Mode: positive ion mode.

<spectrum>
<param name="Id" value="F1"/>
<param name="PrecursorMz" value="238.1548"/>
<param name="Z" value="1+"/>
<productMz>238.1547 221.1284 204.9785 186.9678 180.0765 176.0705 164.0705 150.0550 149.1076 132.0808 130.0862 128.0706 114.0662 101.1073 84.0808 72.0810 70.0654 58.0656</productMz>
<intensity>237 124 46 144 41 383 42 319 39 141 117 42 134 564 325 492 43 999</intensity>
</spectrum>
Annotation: The ion is C12H20N3O2+. tR 0.3 min.
Annotated peaks: m/z 58.0656 C3H8N+; m/z 70.0654 C4H8N+; m/z 72.0810 C4H10N+; m/z 84.0808 C5H10N+; m/z 101.1073 C5H13N2+; m/z 114.0662 C4H8N3O+; m/z 128.0706 C6H10NO2+; m/z 130.0862 C6H12NO2+; m/z 132.0808 C9H10N+; m/z 150.0550 C8H8NO2+ (C4H12N2 lost); m/z 164.0705 C9H10NO2+ (C3H10N2 lost); m/z 180.0765 C8H10N3O2+ (C4H10 lost); m/z 221.1284 C12H17N2O2+ (NH3 lost); m/z 238.1547 precursor

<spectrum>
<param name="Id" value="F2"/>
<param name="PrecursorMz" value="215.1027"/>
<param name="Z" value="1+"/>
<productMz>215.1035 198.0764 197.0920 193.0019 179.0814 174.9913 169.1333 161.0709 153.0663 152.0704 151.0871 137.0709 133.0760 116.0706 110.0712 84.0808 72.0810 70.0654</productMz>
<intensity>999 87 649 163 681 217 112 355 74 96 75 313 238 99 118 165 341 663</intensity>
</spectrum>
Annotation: C9H15N2O4+; most likely C9H14N2O4 as [M+H]+. No structure assigned. tR 0.4 min.
Annotated peaks: m/z 70.0654 C4H8N+; m/z 72.0810 C4H10N+; m/z 84.0808 C5H10N+; m/z 116.0706 C5H10NO2+ (C4H5NO2 lost); m/z 133.0760 C8H9N2+ (CH6O4 lost); m/z 137.0709 C7H9N2O+ (C2H6O3 lost); m/z 151.0871 C8H11N2O+ (CH2O2 + H2O lost); m/z 152.0704 C8H10NO2+ (CH5NO2 lost); m/z 153.0663 C7H9N2O2+ (C2H6O2 lost); m/z 161.0709 C9H9N2O+ (3 H2O lost); m/z 179.0814 C9H11N2O2+ (2 H2O lost); m/z 197.0920 C9H13N2O3+ (H2O lost); m/z 198.0764 C9H12NO4+ (NH3 lost); m/z 215.1035 precursor

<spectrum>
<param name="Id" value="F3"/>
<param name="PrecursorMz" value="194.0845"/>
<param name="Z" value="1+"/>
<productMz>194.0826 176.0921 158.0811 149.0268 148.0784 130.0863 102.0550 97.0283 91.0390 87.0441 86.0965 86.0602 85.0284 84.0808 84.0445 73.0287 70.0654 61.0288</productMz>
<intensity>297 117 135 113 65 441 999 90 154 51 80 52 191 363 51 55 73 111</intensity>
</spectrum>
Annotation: C7H16NO3S+; most likely C7H15NO3S as [M+H]+. No structure assigned. Class: Carboxylic acids and derivatives. tR 0.3 min.
Chance of each structure for C7H15NO3S [M+H]+: 0.19 CCNC(CCS(C)=O)C(=O)O (in silico); 0.81 not listed
Annotated peaks: m/z 61.0288 C2H5O2+; m/z 70.0654 C4H8N+; m/z 73.0287 C3H5O2+; m/z 84.0445 C4H6NO+; m/z 84.0808 C5H10N+; m/z 85.0284 C4H5O2+; m/z 86.0602 C4H8NO+; m/z 86.0965 C5H12N+; m/z 87.0441 C4H7O2+; m/z 91.0390 C3H7O3+; m/z 97.0283 C5H5O2+ (C2H11NOS lost); m/z 102.0550 C4H8NO2+ (C3H8OS lost); m/z 130.0863 C6H12NO2+ (CH4OS lost); m/z 148.0784 C6H14NOS+ (CH2O2 lost); m/z 149.0268 C5H9O3S+ (C2H7N lost); m/z 158.0811 C7H12NO3+ (H4S lost); m/z 194.0826 precursor

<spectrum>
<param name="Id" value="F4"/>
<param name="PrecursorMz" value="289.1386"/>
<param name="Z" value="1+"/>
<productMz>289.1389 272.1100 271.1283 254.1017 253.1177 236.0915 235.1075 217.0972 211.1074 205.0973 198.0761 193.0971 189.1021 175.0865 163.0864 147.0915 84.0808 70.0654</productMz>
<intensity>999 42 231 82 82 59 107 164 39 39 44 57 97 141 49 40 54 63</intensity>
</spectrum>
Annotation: C12H21N2O6+; most likely C12H20N2O6 as [M+H]+. No structure assigned. Class: Diazines. tR 0.4 min.
Chance of each structure for C12H20N2O6 [M+H]+: 0.09 4-[6-(2,3,4-trihydroxybutyl)pyrazin-2-yl]butane-1,2,3-triol, OCC(O)C(O)Cc1cncc(CC(O)C(O)CO)n1; 0.08 4-[5-(2,3,4-trihydroxybutyl)pyrazin-2-yl]butane-1,2,3-triol, OCC(O)C(O)Cc1cnc(CC(O)C(O)CO)cn1 (in silico); 0.04 1-[5-(3,4-dihydroxybutyl)pyrazin-2-yl]butane-1,2,3,4-tetrol, OCC(O)CCc1cnc(C(O)C(O)C(O)CO)cn1; 0.79 not listed
Annotated peaks: m/z 70.0654 C4H8N+; m/z 84.0808 C5H10N+; m/z 147.0915 C9H11N2+; m/z 163.0864 C9H11N2O+; m/z 175.0865 C10H11N2O+; m/z 189.1021 C11H13N2O+; m/z 193.0971 C10H13N2O2+ (C2H8O4 lost); m/z 198.0761 C9H12NO4+ (C3H9NO2 lost); m/z 205.0973 C11H13N2O2+ (CH8O4 lost); m/z 211.1074 C10H15N2O3+ (C2H6O3 lost); m/z 217.0972 C12H13N2O2+ (H8O4 lost); m/z 235.1075 C12H15N2O3+ (3 H2O lost); m/z 236.0915 C12H14NO4+ (2 H2O + NH3 lost); m/z 253.1177 C12H17N2O4+ (2 H2O lost); m/z 254.1017 C12H16NO5+ (H2O + NH3 lost); m/z 271.1283 C12H19N2O5+ (H2O lost); m/z 289.1389 precursor

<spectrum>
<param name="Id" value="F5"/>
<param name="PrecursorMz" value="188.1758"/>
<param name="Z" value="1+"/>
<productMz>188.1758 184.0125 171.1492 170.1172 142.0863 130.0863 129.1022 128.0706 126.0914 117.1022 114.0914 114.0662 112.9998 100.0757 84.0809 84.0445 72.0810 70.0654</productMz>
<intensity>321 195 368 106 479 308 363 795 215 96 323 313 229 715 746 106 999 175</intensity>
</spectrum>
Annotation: C9H22N3O+; most likely C9H21N3O as [M+H]+. No structure assigned. Class: Carboximidic acids and derivatives. tR 0.3 min.
Chance of each structure for C9H21N3O [M+H]+: 0.18 N1-Acetylspermidine, CC(=O)NCCCNCCCCN; 0.82 not listed
Annotated peaks: m/z 70.0654 C4H8N+; m/z 72.0810 C4H10N+; m/z 84.0445 C4H6NO+; m/z 84.0809 C5H10N+; m/z 100.0757 C5H10NO+ (C4H12N2 lost); m/z 114.0914 C6H12NO+ (C3H10N2 lost); m/z 117.1022 C5H13N2O+ (C4H9N lost); m/z 129.1022 C6H13N2O+ (C3H9N lost); m/z 171.1492 C9H19N2O+ (NH3 lost); m/z 188.1758 precursor

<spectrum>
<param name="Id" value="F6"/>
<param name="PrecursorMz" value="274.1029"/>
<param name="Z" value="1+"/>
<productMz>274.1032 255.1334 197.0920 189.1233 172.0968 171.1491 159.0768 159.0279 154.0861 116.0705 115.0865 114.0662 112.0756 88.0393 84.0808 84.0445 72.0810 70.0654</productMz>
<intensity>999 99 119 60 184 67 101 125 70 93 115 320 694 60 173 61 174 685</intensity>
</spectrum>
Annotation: Ion formula probably C10H16N3O6+. tR 0.4 min.
Annotated peaks: m/z 70.0654 C4H8N+; m/z 72.0810 C4H10N+; m/z 84.0445 C4H6NO+; m/z 84.0808 C5H10N+; m/z 88.0393 C3H6NO2+; m/z 112.0756 C6H10NO+; m/z 114.0662 C4H8N3O+; m/z 115.0865 C5H11N2O+; m/z 154.0861 C8H12NO2+; m/z 159.0279 C6H7O5+; m/z 159.0768 C6H11N2O3+; m/z 172.0968 C8H14NO3+; m/z 197.0920 C9H13N2O3+ (CH3NO3 lost); m/z 274.1032 precursor

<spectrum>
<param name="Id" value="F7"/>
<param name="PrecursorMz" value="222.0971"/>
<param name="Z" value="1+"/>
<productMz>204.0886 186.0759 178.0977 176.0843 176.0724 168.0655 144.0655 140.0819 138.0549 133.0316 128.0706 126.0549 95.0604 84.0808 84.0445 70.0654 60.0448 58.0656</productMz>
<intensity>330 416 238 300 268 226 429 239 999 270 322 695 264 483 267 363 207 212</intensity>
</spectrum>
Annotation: The ion is C8H16NO6+. Class: Organooxygen compounds. tR 0.3 min.
Chance of each structure for C8H15NO6 [M+H]+: 0.16 N-Acetyl-D-Mannosamine, CC(=O)NC(C=O)C(O)C(O)C(O)CO; 0.07 N-acetylglucosamine, CC(=O)NC1C(O)OC(CO)C(O)C1O; 0.07 C=C(O)NC1C(O)OC(CO)C(O)C1O; 0.06 CC(=O)NC1C(O)C(O)OC(CO)C1O; 0.64 not listed
Annotated peaks: m/z 58.0656 C3H8N+; m/z 60.0448 C2H6NO+; m/z 70.0654 C4H8N+; m/z 84.0445 C4H6NO+; m/z 84.0808 C5H10N+; m/z 126.0549 C6H8NO2+ (C2H8O4 lost); m/z 128.0706 C6H10NO2+ (C2H6O4 lost); m/z 138.0549 C7H8NO2+ (CH8O4 lost); m/z 144.0655 C6H10NO3+ (C2H6O3 lost); m/z 168.0655 C8H10NO3+ (3 H2O lost); m/z 186.0759 C8H12NO4+ (2 H2O lost)

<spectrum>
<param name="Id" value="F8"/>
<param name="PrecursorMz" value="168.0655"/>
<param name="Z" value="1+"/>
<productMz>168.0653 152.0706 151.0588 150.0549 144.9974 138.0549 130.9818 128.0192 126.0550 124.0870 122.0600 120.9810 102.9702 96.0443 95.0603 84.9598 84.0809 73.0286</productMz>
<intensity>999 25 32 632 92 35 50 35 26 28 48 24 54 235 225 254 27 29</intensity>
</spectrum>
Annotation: The ion is C8H10NO3+. tR 0.3 min.
Annotated peaks: m/z 73.0286 C3H5O2+ (C5H5NO lost); m/z 84.0809 C5H10N+ (C3O3 lost); m/z 96.0443 C5H6NO+ (C3H4O2 lost); m/z 122.0600 C7H8NO+ (CH2O2 lost); m/z 126.0550 C6H8NO2+ (C2H2O lost); m/z 138.0549 C7H8NO2+ (CH2O lost); m/z 150.0549 C8H8NO2+ (H2O lost); m/z 168.0653 precursor

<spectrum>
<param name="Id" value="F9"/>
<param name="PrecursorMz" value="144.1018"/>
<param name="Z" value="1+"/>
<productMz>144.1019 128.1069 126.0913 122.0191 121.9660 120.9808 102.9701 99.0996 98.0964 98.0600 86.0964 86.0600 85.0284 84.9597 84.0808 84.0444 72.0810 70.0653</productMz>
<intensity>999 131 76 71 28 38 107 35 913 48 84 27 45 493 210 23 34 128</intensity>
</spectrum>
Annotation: The ion is C7H14NO2+. tR 0.3 min.
Annotated peaks: m/z 70.0653 C4H8N+ (C3H6O2 lost); m/z 84.0808 C5H10N+ (C2H4O2 lost); m/z 85.0284 C4H5O2+ (C3H9N lost); m/z 86.0964 C5H12N+ (C2H2O2 lost); m/z 98.0600 C5H8NO+ (C2H6O lost); m/z 98.0964 C6H12N+ (CH2O2 lost); m/z 126.0913 C7H12NO+ (H2O lost); m/z 144.1019 precursor

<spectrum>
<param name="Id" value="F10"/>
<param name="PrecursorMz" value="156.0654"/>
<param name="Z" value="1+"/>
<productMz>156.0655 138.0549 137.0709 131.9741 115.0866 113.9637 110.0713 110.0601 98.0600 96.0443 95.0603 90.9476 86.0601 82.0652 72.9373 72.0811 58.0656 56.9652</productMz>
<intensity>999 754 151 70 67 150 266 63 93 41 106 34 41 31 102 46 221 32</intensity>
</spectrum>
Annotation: The ion is C7H10NO3+. tR 0.4 min.
Annotated peaks: m/z 58.0656 C3H8N+ (C4H2O3 lost); m/z 72.0811 C4H10N+ (C3O3 lost); m/z 82.0652 C5H8N+ (C2H2O3 lost); m/z 86.0601 C4H8NO+ (C3H2O2 lost); m/z 96.0443 C5H6NO+ (C2H4O2 lost); m/z 98.0600 C5H8NO+ (C2H2O2 lost); m/z 110.0601 C6H8NO+ (CH2O2 lost); m/z 138.0549 C7H8NO2+ (H2O lost); m/z 156.0655 precursor

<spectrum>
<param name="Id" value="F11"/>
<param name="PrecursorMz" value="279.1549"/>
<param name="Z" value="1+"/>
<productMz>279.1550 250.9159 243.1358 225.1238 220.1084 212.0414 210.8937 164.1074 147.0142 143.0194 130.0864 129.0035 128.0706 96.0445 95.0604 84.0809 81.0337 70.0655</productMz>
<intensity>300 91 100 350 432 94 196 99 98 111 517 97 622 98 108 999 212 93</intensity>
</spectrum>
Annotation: C11H23N2O6+; most likely C11H22N2O6 as [M+H]+. No structure assigned. Class: Carboxylic acids and derivatives. tR 0.2 min.
Chance of each structure for C11H22N2O6 [M+H]+: 0.40 NC(CCCCNCC(=O)C(O)C(O)CO)C(=O)O; 0.23 NC(CCCCNCC1(O)OCC(O)C1O)C(=O)O; 0.37 not listed
Annotated peaks: m/z 70.0655 C4H8N+; m/z 81.0337 C5H5O+; m/z 84.0809 C5H10N+; m/z 95.0604 C5H7N2+; m/z 96.0445 C5H6NO+; m/z 128.0706 C6H10NO2+; m/z 130.0864 C6H12NO2+; m/z 164.1074 C10H14NO+; m/z 225.1238 C11H17N2O3+ (3 H2O lost); m/z 279.1550 precursor

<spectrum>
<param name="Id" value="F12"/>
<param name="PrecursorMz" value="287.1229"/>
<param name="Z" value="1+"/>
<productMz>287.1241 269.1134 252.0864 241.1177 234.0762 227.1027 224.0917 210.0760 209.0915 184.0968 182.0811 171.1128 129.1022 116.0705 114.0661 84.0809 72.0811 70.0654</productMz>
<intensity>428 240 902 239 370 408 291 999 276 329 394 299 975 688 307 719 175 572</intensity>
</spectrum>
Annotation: Ion formula probably C12H19N2O6+. tR 0.4 min.
Annotated peaks: m/z 70.0654 C4H8N+; m/z 72.0811 C4H10N+; m/z 84.0809 C5H10N+; m/z 116.0705 C5H10NO2+; m/z 129.1022 C6H13N2O+; m/z 171.1128 C8H15N2O2+; m/z 182.0811 C9H12NO3+; m/z 184.0968 C9H14NO3+; m/z 209.0915 C10H13N2O3+ (C2H6O3 lost); m/z 210.0760 C10H12NO4+ (C2H7NO2 lost); m/z 224.0917 C11H14NO4+ (CH5NO2 lost); m/z 227.1027 C10H15N2O4+ (C2H4O2 lost); m/z 234.0762 C12H12NO4+ (2 H2O + NH3 lost); m/z 241.1177 C11H17N2O4+ (CH2O2 lost); m/z 252.0864 C12H14NO5+ (H2O + NH3 lost); m/z 269.1134 C12H17N2O5+ (H2O lost); m/z 287.1241 precursor

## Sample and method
Sample origin: Mus musculus
Instrument: Q Exactive
Preparation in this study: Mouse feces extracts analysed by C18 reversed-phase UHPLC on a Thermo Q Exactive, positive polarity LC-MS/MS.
Material: feces
Medium: normal chow diet
Genotype: Fpr1 knockout
Title: SEED - Fpr1
Keywords: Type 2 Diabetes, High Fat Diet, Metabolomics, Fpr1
